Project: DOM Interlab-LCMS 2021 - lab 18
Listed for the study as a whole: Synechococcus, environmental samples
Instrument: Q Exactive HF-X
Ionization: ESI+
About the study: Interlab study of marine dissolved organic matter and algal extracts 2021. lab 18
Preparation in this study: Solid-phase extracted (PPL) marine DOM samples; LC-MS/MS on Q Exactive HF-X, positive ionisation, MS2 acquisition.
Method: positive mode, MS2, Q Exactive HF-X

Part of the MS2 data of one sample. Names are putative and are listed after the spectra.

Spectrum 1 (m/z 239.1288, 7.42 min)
**++++ over 50%** 163.075 [C10H11O2+ (C3H8O2 lost)], 105.034 [C7H5O+ (C6H14O3 lost)]
**++ 4 to 15%** 164.079, 239.128 [precursor], 179.107 [C11H15O2+ (C2H4O2 lost)], 163.112 [C11H15O+ (C2H4O3 lost)], 59.050 [C3H7O+ (C10H12O3 lost)], 181.122 [C11H17O2+ (C2H2O2 lost)], 191.107 [C12H15O2+ (CH4O2 lost)], 237.127, 123.081 [C8H11O+ (C5H8O3 lost)], 207.102 [C12H15O3+ (CH4O lost)], 111.044 [C6H7O2+ (C7H12O2 lost)], 165.091 [C10H13O2+ (C3H6O2 lost)]
Spectrum 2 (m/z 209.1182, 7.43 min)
**++++ over 50%** 179.107 [C11H15O2+ (CH2O lost)], 133.101 [C10H13+ (C2H4O3 lost)], 209.117 [precursor]
**+++ 15 to 50%** 149.096 [C10H13O+ (C2H4O2 lost)], 191.107 [C12H15O2+ (H2O lost)], 207.138, 151.112 [C10H15O+ (C2H2O2 lost)], 111.044 [C6H7O2+ (C6H10O lost)], 161.096 [C11H13O+ (CH4O2 lost)], 135.080 [C9H11O+ (C3H6O2 lost)], 163.112 [C11H15O+ (CH2O2 lost)], 147.117 [C11H15+ (CH2O3 lost)], 107.086 [C8H11+ (C4H6O3 lost)], 93.070 [C7H9+ (C5H8O3 lost)]
Spectrum 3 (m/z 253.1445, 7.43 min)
**++++ over 50%** 235.133 [C14H19O3+ (H2O lost)], 253.143 [precursor]
**+++ 15 to 50%** 217.122 [C14H17O2+ (2 H2O lost)], 207.138 [C13H19O2+ (CH2O2 lost)], 193.122 [C12H17O2+ (C2H4O2 lost)], 221.117 [C13H17O3+ (CH4O lost)], 175.112 [C12H15O+ (C2H6O3 lost)], 251.127, 189.128 [C13H17O+ (CH2O2 + H2O lost)], 191.107 [C12H15O2+ (C2H6O2 lost)], 177.091 [C11H13O2+ (C3H8O2 lost)], 121.101, 193.086 [C11H13O3+ (C3H8O lost)], 147.117 [C11H15+ (C3H6O4 lost)]
Spectrum 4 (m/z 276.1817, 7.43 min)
**++++ over 50%** 227.128 [C12H19O4+ (CH7NO lost)], 191.107 [C12H15O2+ (CH11NO3 lost)], 241.143 [C13H21O4+ (H2O + NH3 lost)]
**+++ 15 to 50%** 209.117 [C12H17O3+ (CH9NO2 lost)], 181.122 [C11H17O2+ (C2H9NO3 lost)], 215.107, 163.112 [C11H15O+ (C2H11NO4 lost)], 217.086, 173.096 [C12H13O+ (CH13NO4 lost)], 233.117, 111.044 [C6H7O2+ (C7H19NO3 lost)], 217.122, 229.122, 231.138
Spectrum 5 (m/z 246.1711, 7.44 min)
**++++ over 50%** 179.107 [C11H15O2+ (CH9NO2 lost)]
**+++ 15 to 50%** 215.128 [C11H19O4+ (CH5N lost)], 229.144 [C12H21O4+ (NH3 lost)], 211.133 [C12H19O3+ (H2O + NH3 lost)], 151.112 [C10H15O+ (C2H9NO3 lost)], 133.101 [C10H13+ (C2H11NO4 lost)], 187.112, 187.076, 185.096, 157.101 [C12H13+ (H11NO4 lost)], 173.096, 185.133, 159.117, 159.081
Spectrum 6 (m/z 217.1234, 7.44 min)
**++++ over 50%** 217.122 [precursor]
**+++ 15 to 50%** 157.101 [C12H13+ (C2H4O2 lost)], 189.127 [C13H17O+ (CO lost)], 171.117 [C13H15+ (CH2O2 lost)], 175.112 [C12H15O+ (C2H2O lost)], 173.096 [C12H13O+ (C2H4O lost)]
**++ 4 to 15%** 215.107, 159.081 [C11H11O+ (C3H6O lost)], 199.112 [C14H15O+ (H2O lost)], 145.101 [C11H13+ (C3H4O2 lost)], 189.091 [C12H13O2+ (C2H4 lost)], 159.117 [C12H15+ (C2H2O2 lost)], 215.143, 143.086 [C11H11+ (C3H6O2 lost)]
Spectrum 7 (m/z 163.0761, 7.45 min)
**++++ over 50%** 105.034 [C7H5O+ (C3H6O lost)], 163.075 [precursor]
**++ 4 to 15%** 161.096, 119.086 [C9H11+ (CO2 lost)], 106.037, 105.070 [C8H9+ (C2H2O2 lost)], 135.081 [C9H11O+ (CO lost)], 161.133, 161.060, 107.086 [C8H11+ (C2O2 lost)]
**+ up to 4%** 133.101, 93.070, 145.101
Spectrum 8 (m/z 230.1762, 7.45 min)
**++++ over 50%** 198.149 [C11H20NO2+ (CH4O lost)]
**+++ 15 to 50%** 179.107, 135.117 [C10H15+ (C2H9NO3 lost)], 153.128 [C10H17O+ (C2H7NO2 lost)], 151.112 [C10H15O+ (C2H9NO2 lost)], 133.101 [C10H13+ (C2H11NO3 lost)], 137.060
**++ 4 to 15%** 180.138 [C11H18NO+ (CH6O2 lost)], 152.144 [C10H18N+ (C2H6O3 lost)], 215.128, 199.153, 195.138 [C12H19O2+ (H2O + NH3 lost)], 171.117, 69.071 [C5H9+ (C7H15NO3 lost)]
Spectrum 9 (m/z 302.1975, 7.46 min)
**++++ over 50%** 253.143 [C14H21O4+ (CH7NO lost)], 235.133 [C14H19O3+ (CH9NO2 lost)]
**+++ 15 to 50%** 217.122 [C14H17O2+ (CH11NO3 lost)], 241.122, 243.102, 243.138, 199.112 [C14H15O+ (CH13NO4 lost)], 207.138 [C13H19O2+ (C2H9NO3 lost)], 215.107, 257.154, 159.081 [C11H11O+ (C4H17NO4 lost)], 285.148, 213.128 [C15H17O+ (H11NO4 lost)], 227.107
Spectrum 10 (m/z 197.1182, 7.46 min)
**++++ over 50%** 135.117 [C10H15+ (CH2O3 lost)], 152.143, 165.091 [C10H13O2+ (CH4O lost)], 123.081 [C8H11O+ (C3H6O2 lost)]
**+++ 15 to 50%** 153.127 [C10H17O+ (CO2 lost)], 180.138, 69.071 [C5H9+ (C6H8O3 lost)], 119.086 [C9H11+ (C2H6O3 lost)], 107.086 [C8H11+ (C3H6O3 lost)], 197.117 [precursor], 137.096 [C9H13O+ (C2H4O2 lost)], 93.070 [C7H9+ (C4H8O3 lost)], 170.154, 121.101
Spectrum 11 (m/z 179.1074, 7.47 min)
**++++ over 50%** 179.107 [precursor], 133.101 [C10H13+ (CH2O2 lost)], 151.112 [C10H15O+ (CO lost)]
**+++ 15 to 50%** 161.096 [C11H13O+ (H2O lost)], 177.128, 177.091, 137.096 [C9H13O+ (C2H2O lost)], 119.086 [C9H11+ (C2H4O2 lost)], 105.070 [C8H9+ (C3H6O2 lost)], 107.086 [C8H11+ (C3H4O2 lost)]
**++ 4 to 15%** 93.070 [C7H9+ (C4H6O2 lost)], 121.101, 91.055 [C7H7+ (C4H8O2 lost)], 135.081 [C9H11O+ (C2H4O lost)]
Spectrum 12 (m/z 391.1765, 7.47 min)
**++++ over 50%** 391.174 [precursor]
**+++ 15 to 50%** 373.164 [C21H25O6+ (H2O lost)], 331.153 [C19H23O5+ (C2H4O2 lost)], 389.195, 359.148 [C20H23O6+ (CH4O lost)], 271.133 [C17H19O3+ (C4H8O4 lost)], 313.144 [C19H21O4+ (C2H6O3 lost)], 345.169 [C20H25O5+ (CH2O2 lost)], 299.128 [C18H19O4+ (C3H8O3 lost)], 253.122 [C17H17O2+ (C4H10O5 lost)], 257.117 [C16H17O3+ (C5H10O4 lost)], 285.149 [C18H21O3+ (C3H6O4 lost)], 241.122 [C16H17O2+ (C5H10O5 lost)], 215.107 [C14H15O2+ (C7H12O5 lost)]
Spectrum 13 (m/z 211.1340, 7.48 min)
**++++ over 50%** 179.107 [C11H15O2+ (CH4O lost)], 151.112 [C10H15O+ (C2H4O2 lost)], 133.101 [C10H13+ (C2H6O3 lost)]
**+++ 15 to 50%** 211.133 [precursor], 95.050 [C6H7O+ (C6H12O2 lost)], 151.076 [C9H11O2+ (C3H8O lost)], 137.096 [C9H13O+ (C3H6O2 lost)], 153.091 [C9H13O2+ (C3H6O lost)], 193.122 [C12H17O2+ (H2O lost)], 107.086 [C8H11+ (C4H8O3 lost)], 209.133, 95.086 [C7H11+ (C5H8O3 lost)], 149.096 [C10H13O+ (C2H6O2 lost)], 81.071 [C6H9+ (C6H10O3 lost)]
Spectrum 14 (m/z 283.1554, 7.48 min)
**++++ over 50%** 223.133 [C13H19O3+ (C2H4O2 lost)], 283.153 [precursor]
**+++ 15 to 50%** 179.107 [C11H15O2+ (C4H8O3 lost)], 251.128 [C14H19O4+ (CH4O lost)], 128.018, 223.112, 126.022, 225.127, 225.091, 205.123 [C13H17O2+ (C2H6O3 lost)], 223.148, 191.107 [C12H15O2+ (C3H8O3 lost)], 177.091 [C11H13O2+ (C4H10O3 lost)], 211.112 [C15H15O+ (H8O4 lost)]
Spectrum 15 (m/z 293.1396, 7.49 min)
**++++ over 50%** 293.138 [precursor]
**+++ 15 to 50%** 233.118 [C14H17O3+ (C2H4O2 lost)], 173.096 [C12H13O+ (C4H8O4 lost)], 291.159, 187.112 [C13H15O+ (C3H6O4 lost)], 215.107 [C14H15O2+ (C2H6O3 lost)], 261.112 [C15H17O4+ (CH4O lost)], 291.122, 205.122 [C13H17O2+ (C3H4O3 lost)], 145.101 [C11H13+ (C5H8O5 lost)], 159.117 [C12H15+ (C4H6O5 lost)], 201.091 [C13H13O2+ (C3H8O3 lost)], 159.081 [C11H11O+ (C5H10O4 lost)], 247.133 [C15H19O3+ (CH2O2 lost)]
Spectrum 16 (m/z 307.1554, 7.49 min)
**++++ over 50%** 307.153 [precursor]
**+++ 15 to 50%** 247.133 [C15H19O3+ (C2H4O2 lost)], 275.128 [C16H19O4+ (CH4O lost)], 187.112 [C13H15O+ (C4H8O4 lost)], 229.123 [C15H17O2+ (C2H6O3 lost)], 247.097 [C14H15O4+ (C3H8O lost)], 173.096 [C12H13O+ (C5H10O4 lost)], 289.143 [C17H21O4+ (H2O lost)], 215.107 [C14H15O2+ (C3H8O3 lost)], 203.107 [C13H15O2+ (C4H8O3 lost)], 161.096 [C11H13O+ (C6H10O4 lost)], 189.091 [C12H13O2+ (C5H10O3 lost)], 305.173, 201.127 [C14H17O+ (C3H6O4 lost)]
Spectrum 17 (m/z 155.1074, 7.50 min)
**++++ over 50%** 109.102 [C8H13+ (CH2O2 lost)]
**+++ 15 to 50%** 67.055 [C5H7+ (C4H8O2 lost)]
**++ 4 to 15%** 155.107 [precursor], 113.964, 110.105, 137.096 [C9H13O+ (H2O lost)]
**+ up to 4%** 72.938
Spectrum 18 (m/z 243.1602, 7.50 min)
**++++ over 50%** 211.133 [C12H19O3+ (CH4O lost)], 193.122 [C12H17O2+ (CH6O2 lost)], 95.050 [C6H7O+ (C7H16O3 lost)]
**+++ 15 to 50%** 147.117 [C11H15+ (C2H8O4 lost)], 133.101 [C10H13+ (C3H10O4 lost)], 225.149 [C13H21O3+ (H2O lost)], 165.128 [C11H17O+ (C2H6O3 lost)]
**++ 4 to 15%** 179.107 [C11H15O2+ (C2H8O2 lost)], 99.045 [C5H7O2+ (C8H16O2 lost)], 151.112 [C10H15O+ (C3H8O3 lost)], 212.136, 107.086 [C8H11+ (C5H12O4 lost)], 157.101 [C12H13+ (CH10O4 lost)], 183.117
Spectrum 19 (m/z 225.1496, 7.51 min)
**++++ over 50%** 95.050 [C6H7O+ (C7H14O2 lost)], 193.122 [C12H17O2+ (CH4O lost)]
**+++ 15 to 50%** 225.149 [precursor], 147.117 [C11H15+ (C2H6O3 lost)], 223.217, 151.112 [C10H15O+ (C3H6O2 lost)], 133.101 [C10H13+ (C3H8O3 lost)], 164.107, 135.081 [C9H11O+ (C4H10O2 lost)], 175.112 [C12H15O+ (CH6O2 lost)], 109.065 [C7H9O+ (C6H12O2 lost)]
**++ 4 to 15%** 223.133, 97.065 [C6H9O+ (C7H12O2 lost)], 165.091 [C10H13O2+ (C3H8O lost)]
Spectrum 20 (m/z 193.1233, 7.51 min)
**++++ over 50%** 193.122 [precursor], 95.050 [C6H7O+ (C6H10O lost)]
**+++ 15 to 50%** 147.117 [C11H15+ (CH2O2 lost)], 133.101 [C10H13+ (C2H4O2 lost)], 175.112 [C12H15O+ (H2O lost)], 151.112 [C10H15O+ (C2H2O lost)], 135.081 [C9H11O+ (C3H6O lost)], 191.107, 105.070 [C8H9+ (C4H8O2 lost)]
**++ 4 to 15%** 119.086 [C9H11+ (C3H6O2 lost)], 111.044 [C6H7O2+ (C6H10 lost)], 165.127 [C11H17O+ (CO lost)], 133.065 [C9H9O+ (C3H8O lost)], 107.086 [C8H11+ (C4H6O2 lost)]

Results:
1 (239.1288): Likely formula C13H18O4 ([M+H]+, ion C13H19O4+).
2 (209.1182): The ion is C12H17O3+.
3 (253.1445): The ion is C14H21O4+. Possibly an in-source product of 9.
4 (276.1817): Likely formula C13H22O5 ([M+NH4]+, ion C13H26NO5+).
5 (246.1711): Likely formula C12H20O4 ([M+NH4]+, ion C12H24NO4+).
6 (217.1234): The ion is C14H17O2+.
7 (163.0761): The ion is C10H11O2+. May be an in-source fragment.
8 (230.1762): The ion is C12H24NO3+.
9 (302.1975): Likely formula C15H24O5 ([M+NH4]+, ion C15H28NO5+).
10 (197.1182): The ion is C11H17O3+.
11 (179.1074): The ion is C11H15O2+.
12 (391.1765): Likely formula C21H26O7 ([M+H]+, ion C21H27O7+).
Ranked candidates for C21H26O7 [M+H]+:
Salvinorin B, COC(=O)C1CC(O)C(=O)C2C1(C)CCC1C(=O)OC(c3ccoc3)CC12C 39%
COC1=CC(O)C2CC3OC(=O)CC4C(C)=C(OC)C(=O)C(C2(C)C1=O)C34C 10%
COC1=CCC2CC3OC(=O)CC4(O)C(C)=C(OC)C(=O)C(C2(C)C1=O)C34C (in silico) 3%
other 48%
13 (211.1340): The ion is C12H19O3+.
14 (283.1554): The ion is C15H23O5+.
15 (293.1396): Likely formula C16H20O5 ([M+H]+, ion C16H21O5+).
16 (307.1554): Likely formula C17H22O5 ([M+H]+, ion C17H23O5+).
17 (155.1074): The ion is C9H15O2+.
18 (243.1602): The ion is C13H23O4+.
19 (225.1496): The ion is C13H21O3+.
20 (193.1233): The ion is C12H17O2+. Co-elutes with 18, which gives this ion as a fragment: possibly formed in the source.
